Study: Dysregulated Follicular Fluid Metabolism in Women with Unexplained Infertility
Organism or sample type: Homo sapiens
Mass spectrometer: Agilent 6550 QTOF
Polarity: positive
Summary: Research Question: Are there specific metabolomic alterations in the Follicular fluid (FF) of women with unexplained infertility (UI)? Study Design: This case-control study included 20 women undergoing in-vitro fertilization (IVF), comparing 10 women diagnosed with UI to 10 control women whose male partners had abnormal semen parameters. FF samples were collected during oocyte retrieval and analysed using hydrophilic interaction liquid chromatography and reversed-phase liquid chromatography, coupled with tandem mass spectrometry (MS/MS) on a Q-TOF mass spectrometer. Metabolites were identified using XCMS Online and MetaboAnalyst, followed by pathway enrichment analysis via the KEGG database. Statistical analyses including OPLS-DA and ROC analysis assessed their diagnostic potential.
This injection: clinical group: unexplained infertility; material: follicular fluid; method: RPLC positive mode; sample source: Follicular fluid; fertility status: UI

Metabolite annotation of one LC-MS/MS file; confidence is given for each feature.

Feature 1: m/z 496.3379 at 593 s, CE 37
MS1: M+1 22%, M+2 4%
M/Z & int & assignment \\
104.106 & 919 & C5H14NO+ \\
125.000 & 249 & C2H6O4P+ \\
166.064 & 40 & C12H8N+ \\
184.072 & 1000 & C5H15NO4P+ \\
185.074 & 48 &  \\
Level 3: LPC 16:0 | C24H50NO7P | [M+H]+.

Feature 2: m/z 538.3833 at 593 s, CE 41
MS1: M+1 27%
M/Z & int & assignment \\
104.107 & 811 & C5H14NO+ \\
105.108 & 60 &  \\
124.999 & 173 & C2H6O4P+ \\
166.061 & 135 & C5H13NO3P+ \\
184.072 & 1000 & C5H15NO4P+ \\
Lipid: LPC 19:0 (C27H56NO7P, [M+H]+).

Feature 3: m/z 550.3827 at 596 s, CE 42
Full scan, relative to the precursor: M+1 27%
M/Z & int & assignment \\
104.106 & 485 & C5H14NO+ \\
105.104 & 45 &  \\
124.999 & 267 & C2H6O4P+ \\
166.061 & 280 & C5H13NO3P+ \\
184.072 & 1000 & C5H15NO4P+ \\
185.076 & 70 &  \\
[M+H]+ of LPC 20:1, C28H56NO7P (rule-based lipid annotation). The chain is known only by its carbons and double bonds.

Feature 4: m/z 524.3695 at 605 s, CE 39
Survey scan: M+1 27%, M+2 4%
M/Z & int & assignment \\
104.107 & 822 & C5H14NO+ \\
124.999 & 197 & C2H6O4P+ \\
184.073 & 1000 & C5H15NO4P+ \\
185.075 & 46 &  \\
Level 3: LPC 18:0 | C26H54NO7P | [M+H]+.

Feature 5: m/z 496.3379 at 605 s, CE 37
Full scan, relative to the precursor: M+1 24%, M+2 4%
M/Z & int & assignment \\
104.106 & 653 & C5H14NO+ \\
124.998 & 190 & C2H6O4P+ \\
166.061 & 92 & C5H13NO3P+ \\
184.072 & 1000 & C5H15NO4P+ \\
185.078 & 40 &  \\
Level 3: LPC 16:0 | C24H50NO7P | [M+H]+.

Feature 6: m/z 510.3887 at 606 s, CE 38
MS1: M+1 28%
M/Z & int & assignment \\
104.106 & 1000 & C5H14NO+ \\
105.108 & 49 &  \\
124.999 & 271 & C2H6O4P+ \\
166.061 & 118 &  \\
184.072 & 249 & C5H15NO4P+ \\
Level 3: C26H56NO6P | [M+H]+ | LPC O-18:0 or isomer.

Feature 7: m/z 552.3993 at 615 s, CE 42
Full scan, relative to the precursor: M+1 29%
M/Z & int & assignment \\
104.107 & 763 & C5H14NO+ \\
105.070 & 41 & C8H9+ \\
123.114 & 42 &  \\
124.999 & 301 & C2H6O4P+ \\
166.060 & 65 &  \\
184.072 & 1000 & C5H15NO4P+ \\
LPC 20:0, C28H58NO7P, [M+H]+; lysophosphatidylcholine by its class-specific fragments.

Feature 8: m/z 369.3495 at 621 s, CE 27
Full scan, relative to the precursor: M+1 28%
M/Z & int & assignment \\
105.071 & 147 &  \\
107.085 & 386 & C8H11+ \\
109.101 & 951 & C8H13+ \\
111.116 & 80 & C8H15+ \\
117.072 & 76 &  \\
119.084 & 144 & C9H11+ \\
121.099 & 322 &  \\
123.116 & 231 & C9H15+ \\
133.100 & 482 & C10H13+ \\
135.117 & 700 & C10H15+ \\
136.117 & 82 &  \\
137.132 & 115 & C10H17+ \\
145.101 & 95 &  \\
147.117 & 775 & C11H15+ \\
149.132 & 294 & C11H17+ \\
161.131 & 1000 & C12H17+ \\
162.134 & 83 &  \\
165.165 & 93 &  \\
175.147 & 372 & C13H19+ \\
186.137 & 78 &  \\
187.146 & 145 &  \\
189.161 & 166 &  \\
201.162 & 131 & C15H21+ \\
203.178 & 79 & C15H23+ \\
215.179 & 105 &  \\
259.239 & 85 &  \\
353.208 & 91 &  \\
369.349 & 277 & C27H45+ precursor \\
Composition C27H45+; not identified further. Likely class: Steroids and steroid derivatives. Estimated probability 0.98.
Possible structures (probability): CCCCCCC(C)C1CCC2C3CC=C4CC(O)CCC4(C)C3CCC12C as [M+H-H2O]+ 0.07 | 5-beta-cholestan-3-beta,6-beta-diol, CC(C)CCCC(C)C1CCC2C3CC(O)C4CC(O)CCC4(C)C3CCC12C as [M+H-2H2O]+ 0.05 | Cholesterol, CC(C)CCCC(C)C1CCC2C3CC=C4CC(O)CCC4(C)C3CCC12C as [M+H-H2O]+ 0.03 | CC(C)CCCC(C)C1CCC2C3C=CC4=CCCCC4(C)C3CCC12C as [M+H]+ 0.03 | not listed 0.82

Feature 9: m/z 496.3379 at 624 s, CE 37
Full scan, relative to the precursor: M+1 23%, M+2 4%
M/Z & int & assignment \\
104.107 & 614 & C5H14NO+ \\
124.999 & 353 & C2H6O4P+ \\
166.063 & 70 & C12H8N+ \\
184.072 & 1000 & C5H15NO4P+ \\
Fragments are those of a lysophosphatidylcholine. Mass fits LPC 16:0, C24H50NO7P, as [M+H]+.

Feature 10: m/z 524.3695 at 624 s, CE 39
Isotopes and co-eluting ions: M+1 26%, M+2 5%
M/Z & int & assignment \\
104.107 & 621 & C5H14NO+ \\
124.999 & 182 & C2H6O4P+ \\
166.063 & 103 &  \\
184.072 & 1000 & C5H15NO4P+ \\
185.074 & 40 &  \\
[M+H]+ of LPC 18:0, C26H54NO7P (rule-based lipid annotation).

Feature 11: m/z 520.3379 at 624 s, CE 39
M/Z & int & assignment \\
104.107 & 1000 & C5H14NO+ \\
105.110 & 62 &  \\
117.066 & 62 &  \\
125.000 & 188 & C2H6O4P+ \\
149.132 & 49 & C11H17+ \\
166.065 & 76 & C12H8N+ \\
184.072 & 987 & C5H15NO4P+ \\
197.128 & 42 & C8H22O3P+ \\
251.045 & 150 & C12H12O4P+ \\
262.251 & 51 & C18H32N+ \\
264.265 & 45 &  \\
363.168 & 59 &  \\
Level 3: LPC 18:2 | C26H50NO7P | [M+H]+.

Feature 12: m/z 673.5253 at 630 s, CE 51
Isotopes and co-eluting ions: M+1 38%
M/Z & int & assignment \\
124.999 & 197 & C2H6O4P+ \\
184.072 & 1000 & C5H15NO4P+ \\
Likely formula C37H73N2O6P ([M+H]+, ion C37H74N2O6P+). Estimated probability 0.99.

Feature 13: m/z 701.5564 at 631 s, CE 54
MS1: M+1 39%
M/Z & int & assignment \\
124.999 & 158 & C2H6O4P+ \\
184.072 & 1000 & C5H15NO4P+ \\
264.267 & 187 & C18H34N+ \\
sphingomyelin; SM 34:2;O2; C39H77N2O6P; [M+H]+.

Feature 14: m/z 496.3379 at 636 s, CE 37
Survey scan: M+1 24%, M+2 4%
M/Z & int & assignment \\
104.106 & 746 & C5H14NO+ \\
125.000 & 208 & C2H6O4P+ \\
184.072 & 1000 & C5H15NO4P+ \\
Fragments are those of a lysophosphatidylcholine. Mass fits LPC 16:0, C24H50NO7P, as [M+H]+. Branching and the place of the chain on the backbone are not determined.

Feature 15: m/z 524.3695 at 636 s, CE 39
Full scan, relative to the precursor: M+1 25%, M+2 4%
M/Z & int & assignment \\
104.106 & 890 & C5H14NO+ \\
105.109 & 47 &  \\
125.003 & 163 &  \\
166.061 & 65 &  \\
184.072 & 1000 & C5H15NO4P+ \\
185.076 & 66 &  \\
264.265 & 43 &  \\
lysophosphatidylcholine; LPC 18:0; C26H54NO7P; [M+H]+.

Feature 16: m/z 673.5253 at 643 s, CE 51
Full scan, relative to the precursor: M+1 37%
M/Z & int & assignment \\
124.999 & 131 & C2H6O4P+ \\
184.072 & 1000 & C5H15NO4P+ \\
Lipid: SM 32:2;O2 (C37H73N2O6P, [M+H]+). Sum composition; the individual chains are not resolved.

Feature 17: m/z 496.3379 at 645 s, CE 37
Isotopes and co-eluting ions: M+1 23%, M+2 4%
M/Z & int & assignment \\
104.107 & 815 & C5H14NO+ \\
105.107 & 48 &  \\
125.000 & 150 &  \\
163.013 & 73 &  \\
166.060 & 141 &  \\
184.072 & 1000 & C5H15NO4P+ \\
[M+H]+ of LPC 16:0, C24H50NO7P (rule-based lipid annotation).

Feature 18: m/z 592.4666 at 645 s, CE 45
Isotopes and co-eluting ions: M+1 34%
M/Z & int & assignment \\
104.107 & 1000 & C5H14NO+ \\
124.999 & 208 & C2H6O4P+ \\
166.064 & 56 &  \\
184.075 & 219 &  \\
Lipid LPC O-24:1 (C32H66NO6P, [M+H]+); chains and positions are not fixed. Estimated probability 0.93.

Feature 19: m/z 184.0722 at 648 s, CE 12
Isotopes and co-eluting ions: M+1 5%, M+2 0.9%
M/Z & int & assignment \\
104.108 & 37 &  \\
125.000 & 503 & C2H6O4P+ (C3H9N lost) \\
166.060 & 21 &  \\
184.072 & 1000 & C5H15NO4P+ precursor \\
Composition C5H15NO4P+; not identified further. May be an in-source fragment. Estimated probability 1.00.

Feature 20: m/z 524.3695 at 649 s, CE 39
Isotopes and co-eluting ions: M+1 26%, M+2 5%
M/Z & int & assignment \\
104.106 & 895 & C5H14NO+ \\
124.999 & 177 & C2H6O4P+ \\
166.062 & 76 & C5H13NO3P+ \\
184.072 & 1000 & C5H15NO4P+ \\
185.074 & 45 &  \\
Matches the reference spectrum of LPC 18:0: C26H54NO7P, ion [M+H]+.

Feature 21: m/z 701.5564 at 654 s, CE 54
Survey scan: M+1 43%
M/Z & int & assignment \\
124.998 & 79 &  \\
184.072 & 1000 & C5H15NO4P+ \\
Lipid: SM 34:2;O2 (C39H77N2O6P, [M+H]+).

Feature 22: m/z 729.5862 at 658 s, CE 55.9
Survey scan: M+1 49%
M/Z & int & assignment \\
124.999 & 109 & C2H6O4P+ \\
184.072 & 1000 & C5H15NO4P+ \\
SM 36:2;O2, C41H81N2O6P, [M+H]+; sphingomyelin by its class-specific fragments.
